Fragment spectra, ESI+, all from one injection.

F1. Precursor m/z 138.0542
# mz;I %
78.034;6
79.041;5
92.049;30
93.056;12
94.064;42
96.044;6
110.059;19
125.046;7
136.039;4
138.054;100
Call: The ion is C7H8NO2+. Estimated probability 1.00. Elutes at 13 s.
Annotated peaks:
  78.034 C5H4N+ loss of C2H4O2
  79.041 C5H5N+•
  92.049 C6H6N+ loss of CH2O2
  93.056 C6H7N+•
  94.064 C6H8N+ loss of CO2
  96.044 C5H6NO+ loss of C2H2O
  110.059 C6H8NO+ loss of CO
  125.046 C6H7NO2+•
  138.054 C7H8NO2+ precursor

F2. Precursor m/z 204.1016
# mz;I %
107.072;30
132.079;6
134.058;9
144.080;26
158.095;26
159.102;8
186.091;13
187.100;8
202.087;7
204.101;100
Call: The ion is C12H14NO2+. Estimated probability 0.99. Elutes at 22 s.
Structure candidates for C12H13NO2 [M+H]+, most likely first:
  Cc1ccc(Cc2ccc(CO)o2)cn1 (in silico) 0.11
  not listed 0.89
Annotated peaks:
  107.072 C7H9N+•
  132.079 C9H10N+ loss of C3H4O2
  134.058 C8H8NO+ loss of C4H6O
  144.080 C10H10N+ loss of C2H4O2
  158.095 C11H12N+ loss of CH2O2
  186.091 C12H12NO+ loss of H2O
  187.100 C12H13NO+•
  204.101 C12H14NO2+ precursor

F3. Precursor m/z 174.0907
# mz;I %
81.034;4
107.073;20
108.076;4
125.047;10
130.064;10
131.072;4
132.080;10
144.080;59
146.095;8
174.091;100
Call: The ion is C11H12NO+. Estimated probability 0.99. Elutes at 38 s.
Structure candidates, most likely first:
  C[n+]1cccc(Cc2ccco2)c1 as [M]+ (in silico) 0.06
  5-(furan-2-ylmethyl)-2-methylpyridine, Cc1ccc(Cc2ccco2)cn1 as [M+H]+ 0.04
  not listed 0.90
Annotated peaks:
  81.034 C5H5O+ loss of C6H7N
  107.073 C7H9N+•
  130.064 C9H8N+ loss of C2H4O
  132.080 C9H10N+ loss of C2H2O
  144.080 C10H10N+ loss of CH2O
  146.095 C10H12N+ loss of CO
  174.091 C11H12NO+ precursor

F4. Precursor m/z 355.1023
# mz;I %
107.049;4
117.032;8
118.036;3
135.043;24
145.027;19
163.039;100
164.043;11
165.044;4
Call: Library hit: Chlorogenic Acid; C16H18O9; [M+H]+; O=C(C=Cc1ccc(O)c(O)c1)OC1CC(O)(C(=O)O)CC(O)C1O. The isomer Cryptochlorogenic acid (O=C(C=Cc1ccc(O)c(O)c1)OC1C(O)CC(O)(C(=O)O)CC1O) fits about as well. Elutes at 38 s.
Annotated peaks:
  107.049 C7H7O+
  117.032 C8H5O+
  135.043 C8H7O2+
  145.027 C9H5O2+
  163.039 C9H7O3+ loss of C7H12O6

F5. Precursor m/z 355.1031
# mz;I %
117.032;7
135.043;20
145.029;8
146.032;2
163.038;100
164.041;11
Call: Chlorogenic Acid, C16H18O9, [M+H]+, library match (level 2). SMILES O=C(C=Cc1ccc(O)c(O)c1)OC1CC(O)(C(=O)O)CC(O)C1O Ambiguous: Cryptochlorogenic acid (O=C(C=Cc1ccc(O)c(O)c1)OC1C(O)CC(O)(C(=O)O)CC1O) fits too. Elutes at 39 s.
Annotated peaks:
  117.032 C8H5O+
  135.043 C8H7O2+
  145.029 C9H5O2+
  163.038 C9H7O3+ loss of C7H12O6

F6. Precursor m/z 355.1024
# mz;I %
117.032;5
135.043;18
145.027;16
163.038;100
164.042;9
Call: Chlorogenic Acid, C16H18O9, [M+H]+, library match (level 2). SMILES O=C(C=Cc1ccc(O)c(O)c1)OC1CC(O)(C(=O)O)CC(O)C1O The isomer Cryptochlorogenic acid (O=C(C=Cc1ccc(O)c(O)c1)OC1C(O)CC(O)(C(=O)O)CC1O) fits about as well. Elutes at 50 s.
Annotated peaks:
  117.032 C8H5O+
  135.043 C8H7O2+
  145.027 C9H5O2+
  163.038 C9H7O3+ loss of C7H12O6

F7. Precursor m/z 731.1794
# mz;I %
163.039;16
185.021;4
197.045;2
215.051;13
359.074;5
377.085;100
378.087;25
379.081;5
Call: The ion is C32H36NaO18+. Estimated probability 1.00. Elutes at 52 s.
Annotated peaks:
  163.039 C9H7O3+
  215.051 C7H12NaO6+

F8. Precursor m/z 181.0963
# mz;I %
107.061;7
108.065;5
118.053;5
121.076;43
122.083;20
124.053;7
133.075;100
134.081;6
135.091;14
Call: The ion is C9H13N2O2+. Estimated probability 1.00. Elutes at 59 s.
Annotated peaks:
  107.061 C6H7N2+ loss of C3H6O2
  121.076 C7H9N2+ loss of C2H4O2
  122.083 C7H10N2+•
  133.075 C8H9N2+ loss of CH4O2
  135.091 C8H11N2+ loss of CH2O2

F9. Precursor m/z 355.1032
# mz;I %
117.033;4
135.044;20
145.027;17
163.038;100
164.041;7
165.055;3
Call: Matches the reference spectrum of Chlorogenic Acid. Formula C16H18O9, ion [M+H]+, structure O=C(C=Cc1ccc(O)c(O)c1)OC1CC(O)(C(=O)O)CC(O)C1O. The isomer Cryptochlorogenic acid (O=C(C=Cc1ccc(O)c(O)c1)OC1C(O)CC(O)(C(=O)O)CC1O) fits about as well. Elutes at 90 s.
Annotated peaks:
  117.033 C8H5O+
  135.044 C8H7O2+
  145.027 C9H5O2+
  163.038 C9H7O3+ loss of C7H12O6

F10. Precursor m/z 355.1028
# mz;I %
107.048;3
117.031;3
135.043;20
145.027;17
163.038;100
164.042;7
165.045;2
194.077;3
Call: C16H18O9, seen as [M+H]+. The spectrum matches Chlorogenic Acid, c1cc(O)c(O)cc1C=CC(=O)OC1CC(O)(C(=O)O)CC(O)C1O (MSI level 2). The isomer Cryptochlorogenic acid (O=C(C=Cc1ccc(O)c(O)c1)OC1C(O)CC(O)(C(=O)O)CC1O) fits about as well. Elutes at 120 s.
Annotated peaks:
  135.043 C8H7O2+
  145.027 C9H5O2+
  163.038 C9H7O3+ loss of C7H12O6

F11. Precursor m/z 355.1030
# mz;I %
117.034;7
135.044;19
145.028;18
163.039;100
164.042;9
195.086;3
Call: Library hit: Chlorogenic Acid; C16H18O9; [M+H]+; O=C(C=Cc1ccc(O)c(O)c1)OC1CC(O)(C(=O)O)CC(O)C1O. Could also be Cryptochlorogenic acid (O=C(C=Cc1ccc(O)c(O)c1)OC1C(O)CC(O)(C(=O)O)CC1O). Elutes at 122 s.
Annotated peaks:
  117.034 C8H5O+
  135.044 C8H7O2+
  145.028 C9H5O2+
  163.039 C9H7O3+ loss of C7H12O6

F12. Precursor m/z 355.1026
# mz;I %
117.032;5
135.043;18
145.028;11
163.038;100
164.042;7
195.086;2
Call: Putatively Chlorogenic Acid (C16H18O9, [M+H]+): O=C(C=Cc1ccc(O)c(O)c1)OC1CC(O)(C(=O)O)CC(O)C1O The isomer Cryptochlorogenic acid (O=C(C=Cc1ccc(O)c(O)c1)OC1C(O)CC(O)(C(=O)O)CC1O) fits about as well. Elutes at 124 s.
Annotated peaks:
  117.032 C8H5O+
  135.043 C8H7O2+
  145.028 C9H5O2+
  163.038 C9H7O3+ loss of C7H12O6

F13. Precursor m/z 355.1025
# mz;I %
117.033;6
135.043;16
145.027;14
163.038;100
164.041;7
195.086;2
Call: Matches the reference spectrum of Chlorogenic Acid. Formula C16H18O9, ion [M+H]+, structure C1C(O)C(O)C(OC(=O)C=Cc2ccc(O)c(O)c2)CC1(O)C(=O)O. The spectrum does not separate it from Cryptochlorogenic acid (O=C(C=Cc1ccc(O)c(O)c1)OC1C(O)CC(O)(C(=O)O)CC1O). Elutes at 125 s.
Annotated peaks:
  117.033 C8H5O+
  135.043 C8H7O2+
  145.027 C9H5O2+
  163.038 C9H7O3+ loss of C7H12O6

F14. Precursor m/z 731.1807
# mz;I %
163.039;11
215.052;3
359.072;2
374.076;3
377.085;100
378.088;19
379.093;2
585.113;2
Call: The ion is C32H36NaO18+. Estimated probability 1.00. Elutes at 125 s.
Annotated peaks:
  163.039 C9H7O3+

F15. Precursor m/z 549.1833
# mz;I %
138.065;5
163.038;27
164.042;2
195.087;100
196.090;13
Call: Not annotated. Elutes at 128 s.

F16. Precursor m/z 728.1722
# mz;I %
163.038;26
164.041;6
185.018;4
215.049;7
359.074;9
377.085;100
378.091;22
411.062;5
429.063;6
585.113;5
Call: Unknown. Elutes at 135 s.

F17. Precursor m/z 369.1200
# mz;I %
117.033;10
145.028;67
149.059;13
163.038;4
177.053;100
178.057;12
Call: 3-O-Feruloylquinic acid, COc1cc(C=CC(=O)OC2CC(O)(C(=O)O)CC(O)C2O)ccc1O or a close isomer (C17H20O9, [M+H]+). Estimated probability 0.96. Elutes at 138 s.
Structure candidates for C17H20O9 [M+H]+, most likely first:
  3-O-Feruloylquinic acid, COc1cc(C=CC(=O)OC2CC(O)(C(=O)O)CC(O)C2O)ccc1O 0.38
  COc1ccc(C=CC(=O)OC2CC(O)(C(=O)O)CC(O)C2O)cc1O 0.08
  4-Feruloylquinic acid, COc1cc(C=CC(=O)OC2C(O)CC(O)(C(=O)O)CC2O)ccc1O 0.04
  not listed 0.50
Annotated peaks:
  117.033 C8H5O+
  145.028 C9H5O2+
  149.059 C9H9O2+
  163.038 C9H7O3+
  177.053 C10H9O3+ loss of C7H12O6

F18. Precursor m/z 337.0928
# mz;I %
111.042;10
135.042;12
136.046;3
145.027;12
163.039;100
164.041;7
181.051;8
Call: C16H17O8+; most likely C16H16O8 as [M+H]+. No structure assigned. Class: Cinnamic acids and derivatives. Estimated probability 0.81. Elutes at 161 s.
Structure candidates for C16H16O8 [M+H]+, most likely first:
  Dactylifric acid, O=C(C=Cc1ccc(O)c(O)c1)OC1C=C(C(=O)O)CC(O)C1O 0.14
  3-Caffeoylquinic acid lactone, O=C(C=Cc1ccc(O)c(O)c1)OC1CC2(O)CC(OC2=O)C1O 0.09
  4-o-caffeoylshikimic acid, O=C(C=Cc1ccc(O)c(O)c1)OC1C(O)C=C(C(=O)O)CC1O 0.07
  O=C(C=Cc1ccc(O)c(O)c1)OC12CC(O)C(O)C(C1)OC2=O 0.05
  not listed 0.65
Annotated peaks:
  111.042 C6H7O2+
  135.042 C8H7O2+
  145.027 C9H5O2+ loss of C7H12O6
  163.039 C9H7O3+ loss of C7H10O5

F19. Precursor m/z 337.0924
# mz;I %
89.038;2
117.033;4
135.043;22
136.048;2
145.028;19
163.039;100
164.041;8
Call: C16H17O8+; most likely C16H16O8 as [M+H]+. No structure assigned. Estimated probability 0.81. Elutes at 197 s.
Structure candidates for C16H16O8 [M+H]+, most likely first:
  Dactylifric acid, O=C(C=Cc1ccc(O)c(O)c1)OC1C=C(C(=O)O)CC(O)C1O 0.14
  3-Caffeoylquinic acid lactone, O=C(C=Cc1ccc(O)c(O)c1)OC1CC2(O)CC(OC2=O)C1O 0.09
  4-o-caffeoylshikimic acid, O=C(C=Cc1ccc(O)c(O)c1)OC1C(O)C=C(C(=O)O)CC1O 0.07
  O=C(C=Cc1ccc(O)c(O)c1)OC12CC(O)C(O)C(C1)OC2=O 0.05
  not listed 0.65
Annotated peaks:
  117.033 C8H5O+
  135.043 C8H7O2+
  145.028 C9H5O2+ loss of C7H12O6
  163.039 C9H7O3+ loss of C7H10O5

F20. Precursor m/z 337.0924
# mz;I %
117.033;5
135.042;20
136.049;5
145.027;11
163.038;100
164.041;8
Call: C16H17O8+; most likely C16H16O8 as [M+H]+. No structure assigned. Estimated probability 0.81. Elutes at 199 s.
Structure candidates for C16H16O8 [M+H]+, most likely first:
  Dactylifric acid, O=C(C=Cc1ccc(O)c(O)c1)OC1C=C(C(=O)O)CC(O)C1O 0.14
  3-Caffeoylquinic acid lactone, O=C(C=Cc1ccc(O)c(O)c1)OC1CC2(O)CC(OC2=O)C1O 0.09
  4-o-caffeoylshikimic acid, O=C(C=Cc1ccc(O)c(O)c1)OC1C(O)C=C(C(=O)O)CC1O 0.07
  O=C(C=Cc1ccc(O)c(O)c1)OC12CC(O)C(O)C(C1)OC2=O 0.05
  not listed 0.65
Annotated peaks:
  117.033 C8H5O+
  145.027 C9H5O2+ loss of C7H12O6
  163.038 C9H7O3+ loss of C7H10O5

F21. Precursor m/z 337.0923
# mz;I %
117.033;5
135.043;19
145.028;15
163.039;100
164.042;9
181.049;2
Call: The ion is C16H17O8+. Estimated probability 1.00. Elutes at 200 s.
Annotated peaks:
  117.033 C8H5O+
  135.043 C8H7O2+
  145.028 C9H5O2+ loss of C7H12O6
  163.039 C9H7O3+ loss of C7H10O5

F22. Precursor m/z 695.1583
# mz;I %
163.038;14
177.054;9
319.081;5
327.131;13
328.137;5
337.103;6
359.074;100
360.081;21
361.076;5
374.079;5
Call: The ion is C32H32NaO16+. Estimated probability 0.95. Elutes at 203 s.
Annotated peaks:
  163.038 C9H7O3+
  177.054 C10H9O3+
  319.081 C16H15O7+

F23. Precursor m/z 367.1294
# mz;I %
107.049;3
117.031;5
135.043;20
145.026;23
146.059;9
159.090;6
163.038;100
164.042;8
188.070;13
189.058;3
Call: Level 2: N-Caffeoyltryptophan | C20H18N2O5 | [M+H]+ | N(C(=O)C=Cc1ccc(O)c(O)c1)C(Cc1c[nH]c2ccccc12)C(=O)O. Elutes at 267 s.
Annotated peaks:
  107.049 C7H7O+
  135.043 C8H7O2+ (piece *C=Cc1ccc(O)c(O)c1)
  146.059 C9H8NO+
  159.090 C10H11N2+ tryptophan immonium
  163.038 C9H7O3+ caffeoyl acylium
  188.070 C11H10NO2+ (piece *C(Cc1c[nH]c2ccccc12)C(=O)O)

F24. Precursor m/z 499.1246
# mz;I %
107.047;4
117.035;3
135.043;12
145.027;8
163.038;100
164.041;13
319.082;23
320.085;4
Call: [M+H-H2O]+ of Isochlorogenic acid A (C25H24O12); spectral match. O=C(C=Cc1ccc(O)c(O)c1)OC1CC(O)(C(=O)O)CC(OC(=O)C=Cc2ccc(O)c(O)c2)C1O Alternative with the same formula: Cynarin (O=C(C=Cc1ccc(O)c(O)c1)OC1CC(OC(=O)C=Cc2ccc(O)c(O)c2)(C(=O)O)CC(O)C1O). Elutes at 282 s.
Annotated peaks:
  107.047 C7H7O+
  135.043 C8H7O2+
  145.027 C9H5O2+
  163.038 C9H7O3+
  319.082 C16H15O7+ loss of C9H8O4

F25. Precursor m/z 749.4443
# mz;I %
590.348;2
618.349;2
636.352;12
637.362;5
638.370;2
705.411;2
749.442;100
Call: Unassigned. Elutes at 362 s.

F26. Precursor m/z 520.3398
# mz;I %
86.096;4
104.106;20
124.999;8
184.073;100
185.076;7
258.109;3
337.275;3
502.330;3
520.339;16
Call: lysophosphatidylcholine; LPC 18:2; C26H50NO7P; [M+H]+. Double-bond position and branching are not determined. Elutes at 409 s.
Annotated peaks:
  104.106 C5H14NO+
  124.999 C2H6O4P+
  184.073 C5H15NO4P+
  520.339 C26H51NO7P+ precursor

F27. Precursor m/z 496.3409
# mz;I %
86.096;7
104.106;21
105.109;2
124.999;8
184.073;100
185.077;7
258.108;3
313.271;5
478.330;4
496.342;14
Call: [M+H]+ of LPC 16:0, C24H50NO7P (rule-based lipid annotation). Elutes at 422 s.
Annotated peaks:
  86.096 C5H12N+
  104.106 C5H14NO+
  124.999 C2H6O4P+
  184.073 C5H15NO4P+
  313.271 C19H37O3+ loss of C5H14NO4P
  478.330 C24H49NO6P+ loss of H2O
  496.342 C24H51NO7P+ precursor

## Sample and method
Source given for the study: food metagenome
Acquired on: maXis
Study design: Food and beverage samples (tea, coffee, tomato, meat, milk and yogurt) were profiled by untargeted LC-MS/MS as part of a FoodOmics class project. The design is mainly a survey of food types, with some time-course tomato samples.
Run details: extract: ethanol; method: C18 reversed-phase UHPLC, maXis Impact, positive mode; material: coffee
Dataset: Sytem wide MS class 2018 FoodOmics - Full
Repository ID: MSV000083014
